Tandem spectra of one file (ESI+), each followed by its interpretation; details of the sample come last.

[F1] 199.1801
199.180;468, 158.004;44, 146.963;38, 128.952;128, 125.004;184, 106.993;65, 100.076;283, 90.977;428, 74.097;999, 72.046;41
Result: Likely formula C11H22N2O ([M+H]+, ion C11H23N2O+). Likely class: Organic carbonic acids and derivatives. Confidence 0.92. Retention 664 s.
Peaks: m/z 199.180 precursor; m/z 100.076 C5H10NO+ (loss of C6H13N); m/z 74.097 C4H12N+ (loss of C7H11NO); m/z 72.046 C3H6NO+ (loss of C8H17N)
Structure candidates for C11H22N2O [M+H]+, most likely first: 3-cyclohexyl-1,1-diethylurea, CCN(CC)C(=O)NC1CCCCC1 (36%); other (64%)

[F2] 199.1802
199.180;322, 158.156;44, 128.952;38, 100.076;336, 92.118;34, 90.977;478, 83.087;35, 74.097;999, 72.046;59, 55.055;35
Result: Likely formula C11H22N2O ([M+H]+, ion C11H23N2O+). Likely class: Organic carbonic acids and derivatives. Confidence 0.92. Retention 675 s.
Peaks: m/z 199.180 precursor; m/z 100.076 C5H10NO+ (loss of C6H13N); m/z 74.097 C4H12N+ (loss of C7H11NO); m/z 72.046 C3H6NO+ (loss of C8H17N)
Structure candidates for C11H22N2O [M+H]+, most likely first: 3-cyclohexyl-1,1-diethylurea, CCN(CC)C(=O)NC1CCCCC1 (20%); other (80%)

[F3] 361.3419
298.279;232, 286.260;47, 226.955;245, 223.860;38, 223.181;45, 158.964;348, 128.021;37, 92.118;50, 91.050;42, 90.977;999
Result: Unassigned. Retention 687 s.

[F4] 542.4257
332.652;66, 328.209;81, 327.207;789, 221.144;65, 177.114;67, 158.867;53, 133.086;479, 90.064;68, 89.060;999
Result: Likely formula C27H56O9 ([M+NH4]+, ion C27H60NO9+). Likely class: Organooxygen compounds. Confidence 0.94. Retention 689 s.
Peaks: m/z 177.114 C8H17O4+; m/z 133.086 C6H13O3+; m/z 89.060 C4H9O2+
Structure candidates for C27H56O9 [M+NH4]+, most likely first: CCCCCCCCCCCOCCOCCOCCOCCOCCOCCOCCOCCO (18%); CCCCCCCCCC(C)OCCOCCOCCOCCOCCOCCOCCOCCO (in silico) (10%); CCCCCCCCC(CC)OCCOCCOCCOCCOCCOCCOCCOCCO (in silico) (4%); other (68%)

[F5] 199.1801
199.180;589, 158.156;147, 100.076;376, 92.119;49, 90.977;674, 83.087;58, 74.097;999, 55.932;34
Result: Likely formula C11H22N2O ([M+H]+, ion C11H23N2O+). Likely class: Organic carbonic acids and derivatives. Confidence 0.98. Retention 697 s.
Peaks: m/z 199.180 precursor; m/z 158.156 C9H20NO+ (loss of C2H3N); m/z 100.076 C5H10NO+ (loss of C6H13N); m/z 83.087 C6H11+ (loss of C5H12N2O); m/z 74.097 C4H12N+ (loss of C7H11NO)
Structure candidates for C11H22N2O [M+H]+, most likely first: 3-cyclohexyl-1,1-diethylurea, CCN(CC)C(=O)NC1CCCCC1 (29%); other (71%)

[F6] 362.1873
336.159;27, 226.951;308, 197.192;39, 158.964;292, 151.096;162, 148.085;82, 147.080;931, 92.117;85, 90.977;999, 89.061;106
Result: Unknown. Retention 699 s.

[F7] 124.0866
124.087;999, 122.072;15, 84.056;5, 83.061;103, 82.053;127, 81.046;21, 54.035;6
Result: Ion formula C6H10N3+; adduct and structure open. Confidence 0.99. Retention 722 s.
Peaks: m/z 124.087 precursor; m/z 83.061 C4H7N2+ (loss of C2H3N); m/z 81.046 C4H5N2+ (loss of C2H5N); m/z 54.035 C3H4N+ (loss of C3H6N2)

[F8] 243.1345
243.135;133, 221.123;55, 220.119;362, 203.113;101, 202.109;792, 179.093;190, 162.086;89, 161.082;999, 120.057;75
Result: Ion formula C12H15N6+; adduct and structure open. Another ion of the same compound would help confirm this. Confidence 0.96. Retention 724 s.
Peaks: m/z 243.135 precursor; m/z 202.109 C10H12N5+ (loss of C2H3N); m/z 161.082 C8H9N4+ (loss of C4H6N2); m/z 120.057 C6H6N3+ (loss of C6H9N3)

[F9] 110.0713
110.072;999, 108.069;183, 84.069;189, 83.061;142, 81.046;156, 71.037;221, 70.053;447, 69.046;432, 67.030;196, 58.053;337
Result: Ion formula C5H8N3+; adduct and structure open. Confidence 1.00. Retention 725 s.
Peaks: m/z 110.072 precursor; m/z 83.061 C4H7N2+ (loss of HCN); m/z 81.046 C4H5N2+ (loss of CH3N); m/z 69.046 C3H5N2+ (loss of C2H3N); m/z 67.030 C3H3N2+ (loss of C2H5N)

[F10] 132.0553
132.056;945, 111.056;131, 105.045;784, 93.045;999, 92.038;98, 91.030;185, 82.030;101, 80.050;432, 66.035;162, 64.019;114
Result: Ion formula C7H6N3+; adduct and structure open. Confidence 1.00. Retention 726 s.
Peaks: m/z 132.056 precursor; m/z 105.045 C6H5N2+ (loss of HCN); m/z 93.045 C5H5N2+ (loss of C2HN); m/z 91.030 C5H3N2+ (loss of C2H3N); m/z 66.035 C4H4N+ (loss of C3H2N2); m/z 64.019 C4H2N+ (loss of C3H4N2)

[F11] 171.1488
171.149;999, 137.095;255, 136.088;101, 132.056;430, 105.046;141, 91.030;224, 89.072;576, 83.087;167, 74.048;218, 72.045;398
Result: Likely formula C9H18N2O ([M+H]+, ion C9H19N2O+). Confidence 0.93. Retention 728 s.
Peaks: m/z 171.149 precursor; m/z 89.072 C3H9N2O+ (loss of C6H10); m/z 83.087 C6H11+ (loss of C3H8N2O); m/z 72.045 C3H6NO+ (loss of C6H13N)

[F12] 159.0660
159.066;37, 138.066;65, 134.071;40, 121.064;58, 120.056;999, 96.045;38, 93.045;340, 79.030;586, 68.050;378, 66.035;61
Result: Tentative composition C8H7N4+. Another ion of the same compound would help confirm this. Confidence 0.86. Retention 729 s.
Peaks: m/z 159.066 precursor; m/z 120.056 C6H6N3+ (loss of C2HN); m/z 93.045 C5H5N2+ (loss of C3H2N2); m/z 79.030 C4H3N2+ (loss of C4H4N2); m/z 66.035 C4H4N+ (loss of C4H3N3)

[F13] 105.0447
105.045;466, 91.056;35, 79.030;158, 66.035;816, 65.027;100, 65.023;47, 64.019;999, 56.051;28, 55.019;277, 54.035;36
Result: Tentative composition C6H5N2+. Confidence 0.75. Retention 729 s.
Peaks: m/z 105.045 precursor; m/z 79.030 C4H3N2+ (loss of C2H2); m/z 66.035 C4H4N+ (loss of C2HN); m/z 64.019 C4H2N+ (loss of C2H3N)

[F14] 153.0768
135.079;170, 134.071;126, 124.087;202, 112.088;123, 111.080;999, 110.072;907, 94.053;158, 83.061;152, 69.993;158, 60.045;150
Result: Ion formula C6H9N4O+; adduct and structure open. Another ion of the same compound would help confirm this. Confidence 0.93. Retention 730 s.
Peaks: m/z 110.072 C5H8N3+ (loss of HNCO); m/z 83.061 C4H7N2+ (loss of C2H2N2O); m/z 60.045 C2H6NO+ (loss of C4H3N3)

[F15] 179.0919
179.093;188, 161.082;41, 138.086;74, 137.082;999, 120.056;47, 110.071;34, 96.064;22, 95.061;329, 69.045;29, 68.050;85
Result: Likely formula C8H10N4O ([M+H]+, ion C8H11N4O+). Confidence 0.91. Retention 731 s.
Peaks: m/z 179.093 precursor; m/z 161.082 C8H9N4+ (loss of H2O); m/z 137.082 C6H9N4+ (loss of C2H2O); m/z 120.056 C6H6N3+ (loss of C2H5NO); m/z 95.061 C5H7N2+ (loss of C3H4N2O); m/z 68.050 C4H6N+ (loss of C4H5N3O)

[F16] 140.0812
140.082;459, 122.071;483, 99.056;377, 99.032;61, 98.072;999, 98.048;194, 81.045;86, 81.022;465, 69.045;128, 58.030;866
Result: Ion formula C6H10N3O+; adduct and structure open. Likely class: Organonitrogen compounds. Confidence 0.98. Retention 731 s.
Peaks: m/z 140.082 precursor; m/z 122.071 C6H8N3+ (loss of H2O); m/z 99.056 C4H7N2O+ (loss of C2H3N); m/z 98.072 C4H8N3+ (loss of C2H2O); m/z 81.045 C4H5N2+ (loss of C2H5NO); m/z 69.045 C3H5N2+ (loss of C3H5NO); m/z 58.030 C2H4NO+ (loss of C4H6N2)

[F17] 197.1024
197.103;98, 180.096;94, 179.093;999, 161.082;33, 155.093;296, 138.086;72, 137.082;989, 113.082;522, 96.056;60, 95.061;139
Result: Likely formula C8H12N4O2 ([M+H]+, ion C8H13N4O2+). Confidence 0.98. Retention 732 s.
Peaks: m/z 197.103 precursor; m/z 179.093 C8H11N4O+ (loss of H2O); m/z 155.093 C6H11N4O+ (loss of C2H2O); m/z 137.082 C6H9N4+ (loss of C2H4O2); m/z 113.082 C4H9N4+ (loss of C4H4O2); m/z 96.056 C4H6N3+ (loss of C4H7NO2); m/z 95.061 C5H7N2+ (loss of C3H6N2O2)

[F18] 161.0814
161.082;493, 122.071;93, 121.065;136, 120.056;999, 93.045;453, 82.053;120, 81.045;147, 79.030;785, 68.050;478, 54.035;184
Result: Ion formula C8H9N4+; adduct and structure open. Confidence 1.00. Retention 732 s.
Peaks: m/z 161.082 precursor; m/z 122.071 C6H8N3+ (loss of C2HN); m/z 120.056 C6H6N3+ (loss of C2H3N); m/z 93.045 C5H5N2+ (loss of C3H4N2); m/z 81.045 C4H5N2+ (loss of C4H4N2); m/z 79.030 C4H3N2+ (loss of C4H6N2); m/z 68.050 C4H6N+ (loss of C4H3N3); m/z 54.035 C3H4N+ (loss of C5H5N3)

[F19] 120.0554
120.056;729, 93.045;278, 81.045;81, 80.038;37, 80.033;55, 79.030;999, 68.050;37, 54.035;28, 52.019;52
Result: Ion formula C6H6N3+; adduct and structure open. Confidence 1.00. Retention 733 s.
Peaks: m/z 120.056 precursor; m/z 93.045 C5H5N2+ (loss of HCN); m/z 81.045 C4H5N2+ (loss of C2HN); m/z 79.030 C4H3N2+ (loss of C2H3N); m/z 52.019 C3H2N+ (loss of C3H4N2)

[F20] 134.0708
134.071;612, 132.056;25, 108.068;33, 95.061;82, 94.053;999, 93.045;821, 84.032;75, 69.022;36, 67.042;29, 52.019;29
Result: Ion formula C7H8N3+; adduct and structure open. Confidence 1.00. Retention 733 s.
Peaks: m/z 134.071 precursor; m/z 95.061 C5H7N2+ (loss of C2HN); m/z 93.045 C5H5N2+ (loss of C2H3N)

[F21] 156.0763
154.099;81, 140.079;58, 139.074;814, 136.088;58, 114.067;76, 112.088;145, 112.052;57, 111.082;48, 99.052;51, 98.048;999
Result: Likely formula C6H9N3O2 ([M+H]+, ion C6H10N3O2+). Confidence 0.90. Retention 735 s.
Peaks: m/z 114.067 C4H8N3O+ (loss of C2H2O); m/z 112.088 C5H10N3+ (loss of CO2)

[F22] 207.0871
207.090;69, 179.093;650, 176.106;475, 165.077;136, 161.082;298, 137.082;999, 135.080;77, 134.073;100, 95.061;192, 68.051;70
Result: Ion formula C9H11N4O2+; adduct and structure open. Confidence 0.91. Retention 737 s.
Peaks: m/z 207.090 precursor; m/z 179.093 C8H11N4O+ (loss of CO); m/z 165.077 C7H9N4O+ (loss of C2H2O); m/z 161.082 C8H9N4+ (loss of CH2O2); m/z 137.082 C6H9N4+ (loss of C3H2O2); m/z 95.061 C5H7N2+ (loss of C4H4N2O2); m/z 68.051 C4H6N+ (loss of C5H5N3O2)

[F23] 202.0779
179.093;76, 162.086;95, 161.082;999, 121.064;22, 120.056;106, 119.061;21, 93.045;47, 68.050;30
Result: No confident match or formula. Retention 737 s.

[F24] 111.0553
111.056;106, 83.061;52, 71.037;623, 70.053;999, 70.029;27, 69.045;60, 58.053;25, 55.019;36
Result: Ion formula C5H7N2O+; adduct and structure open. Confidence 0.96. Retention 738 s.
Peaks: m/z 111.056 precursor; m/z 83.061 C4H7N2+ (loss of CO); m/z 69.045 C3H5N2+ (loss of C2H2O)

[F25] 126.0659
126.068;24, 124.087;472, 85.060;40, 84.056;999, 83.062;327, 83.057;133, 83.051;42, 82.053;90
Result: Likely formula C5H7N3O ([M+H]+, ion C5H8N3O+). Confidence 0.94. Retention 740 s.
Peaks: m/z 126.068 precursor; m/z 84.056 C3H6N3+ (loss of C2H2O); m/z 83.062 C4H7N2+ (loss of HNCO)

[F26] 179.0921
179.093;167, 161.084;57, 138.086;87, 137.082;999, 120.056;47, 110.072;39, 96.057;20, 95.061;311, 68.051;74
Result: Likely formula C8H10N4O ([M+H]+, ion C8H11N4O+). Confidence 0.91. Retention 741 s.
Peaks: m/z 179.093 precursor; m/z 161.084 C8H9N4+ (loss of H2O); m/z 137.082 C6H9N4+ (loss of C2H2O); m/z 120.056 C6H6N3+ (loss of C2H5NO); m/z 95.061 C5H7N2+ (loss of C3H4N2O); m/z 68.051 C4H6N+ (loss of C4H5N3O)

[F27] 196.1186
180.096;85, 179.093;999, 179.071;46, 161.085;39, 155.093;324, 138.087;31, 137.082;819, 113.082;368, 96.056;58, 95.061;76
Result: Ion formula C8H14N5O+; adduct and structure open. Confidence 0.98. Retention 742 s.
Peaks: m/z 179.093 C8H11N4O+ (loss of NH3); m/z 155.093 C6H11N4O+ (loss of C2H3N); m/z 137.082 C6H9N4+ (loss of C2H5NO); m/z 113.082 C4H9N4+ (loss of C4H5NO); m/z 96.056 C4H6N3+ (loss of C4H8N2O); m/z 95.061 C5H7N2+ (loss of C3H7N3O)

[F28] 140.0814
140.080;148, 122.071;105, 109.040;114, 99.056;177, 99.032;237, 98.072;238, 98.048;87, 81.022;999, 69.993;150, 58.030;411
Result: Likely formula C6H9N3O ([M+H]+, ion C6H10N3O+). Confidence 0.93. Retention 742 s.
Peaks: m/z 122.071 C6H8N3+ (loss of H2O); m/z 109.040 C5H5N2O+ (loss of CH5N); m/z 99.056 C4H7N2O+ (loss of C2H3N); m/z 98.072 C4H8N3+ (loss of C2H2O); m/z 58.030 C2H4NO+ (loss of C4H6N2)

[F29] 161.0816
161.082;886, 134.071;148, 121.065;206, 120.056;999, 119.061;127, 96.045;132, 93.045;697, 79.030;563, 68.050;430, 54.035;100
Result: Ion formula C8H9N4+; adduct and structure open. Confidence 1.00. Retention 743 s.
Peaks: m/z 161.082 precursor; m/z 134.071 C7H8N3+ (loss of HCN); m/z 120.056 C6H6N3+ (loss of C2H3N); m/z 119.061 C7H7N2+ (loss of CH2N2); m/z 93.045 C5H5N2+ (loss of C3H4N2); m/z 79.030 C4H3N2+ (loss of C4H6N2); m/z 68.050 C4H6N+ (loss of C4H3N3); m/z 54.035 C3H4N+ (loss of C5H5N3)

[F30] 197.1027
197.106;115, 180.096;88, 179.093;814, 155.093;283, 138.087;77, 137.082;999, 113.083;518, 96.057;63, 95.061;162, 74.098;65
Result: Likely formula C8H12N4O2 ([M+H]+, ion C8H13N4O2+). Confidence 0.98. Retention 743 s.
Peaks: m/z 197.106 precursor; m/z 179.093 C8H11N4O+ (loss of H2O); m/z 155.093 C6H11N4O+ (loss of C2H2O); m/z 137.082 C6H9N4+ (loss of C2H4O2); m/z 113.083 C4H9N4+ (loss of C4H4O2); m/z 95.061 C5H7N2+ (loss of C3H6N2O2)

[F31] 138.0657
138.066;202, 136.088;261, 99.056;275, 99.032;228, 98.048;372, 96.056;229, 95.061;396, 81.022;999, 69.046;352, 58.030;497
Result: Ion formula C6H8N3O+; adduct and structure open. Confidence 0.99. Retention 744 s.
Peaks: m/z 138.066 precursor; m/z 99.056 C4H7N2O+ (loss of C2HN); m/z 96.056 C4H6N3+ (loss of C2H2O); m/z 95.061 C5H7N2+ (loss of HNCO); m/z 69.046 C3H5N2+ (loss of C3H3NO); m/z 58.030 C2H4NO+ (loss of C4H4N2)

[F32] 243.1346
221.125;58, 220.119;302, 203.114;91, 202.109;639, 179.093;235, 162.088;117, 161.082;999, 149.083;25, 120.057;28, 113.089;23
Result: Ion formula C12H15N6+; adduct and structure open. Another ion of the same compound would help confirm this. Confidence 0.96. Retention 745 s.
Peaks: m/z 202.109 C10H12N5+ (loss of C2H3N); m/z 161.082 C8H9N4+ (loss of C4H6N2)

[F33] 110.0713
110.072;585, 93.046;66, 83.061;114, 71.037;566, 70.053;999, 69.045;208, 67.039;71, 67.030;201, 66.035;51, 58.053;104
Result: Likely formula C5H7N3 ([M+H]+, ion C5H8N3+). Confidence 0.93. Retention 746 s.
Peaks: m/z 110.072 precursor; m/z 93.046 C5H5N2+ (loss of NH3); m/z 83.061 C4H7N2+ (loss of HCN); m/z 69.045 C3H5N2+ (loss of C2H3N); m/z 67.030 C3H3N2+ (loss of C2H5N); m/z 66.035 C4H4N+ (loss of CH4N2)

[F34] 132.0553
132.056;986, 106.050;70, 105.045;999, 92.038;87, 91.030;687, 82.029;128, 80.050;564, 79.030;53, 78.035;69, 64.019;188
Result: Ion formula C7H6N3+; adduct and structure open. Confidence 1.00. Retention 748 s.
Peaks: m/z 132.056 precursor; m/z 105.045 C6H5N2+ (loss of HCN); m/z 91.030 C5H3N2+ (loss of C2H3N); m/z 79.030 C4H3N2+ (loss of C3H3N); m/z 78.035 C5H4N+ (loss of C2H2N2); m/z 64.019 C4H2N+ (loss of C3H4N2)

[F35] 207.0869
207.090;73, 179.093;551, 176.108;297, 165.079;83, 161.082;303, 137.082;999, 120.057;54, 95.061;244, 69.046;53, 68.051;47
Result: Ion formula C9H11N4O2+; adduct and structure open. Confidence 0.99. Retention 748 s.
Peaks: m/z 207.090 precursor; m/z 179.093 C8H11N4O+ (loss of CO); m/z 161.082 C8H9N4+ (loss of CH2O2); m/z 137.082 C6H9N4+ (loss of C3H2O2); m/z 120.057 C6H6N3+ (loss of C3H5NO2); m/z 95.061 C5H7N2+ (loss of C4H4N2O2); m/z 69.046 C3H5N2+ (loss of C6H6N2O2); m/z 68.051 C4H6N+ (loss of C5H5N3O2)

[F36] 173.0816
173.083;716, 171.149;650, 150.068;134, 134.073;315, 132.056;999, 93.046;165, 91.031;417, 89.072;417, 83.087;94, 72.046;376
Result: Ion formula C9H9N4+; adduct and structure open. Another ion of the same compound would help confirm this. Confidence 0.93. Retention 749 s.
Peaks: m/z 173.083 precursor; m/z 134.073 C7H8N3+ (loss of C2HN); m/z 132.056 C7H6N3+ (loss of C2H3N); m/z 93.046 C5H5N2+ (loss of C4H4N2); m/z 91.031 C5H3N2+ (loss of C4H6N2)

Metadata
Study organism: Law enforcement seizures, Powder
Preparation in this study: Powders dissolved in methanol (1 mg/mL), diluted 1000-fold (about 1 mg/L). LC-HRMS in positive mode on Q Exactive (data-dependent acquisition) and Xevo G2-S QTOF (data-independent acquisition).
Extract: methanol
Material: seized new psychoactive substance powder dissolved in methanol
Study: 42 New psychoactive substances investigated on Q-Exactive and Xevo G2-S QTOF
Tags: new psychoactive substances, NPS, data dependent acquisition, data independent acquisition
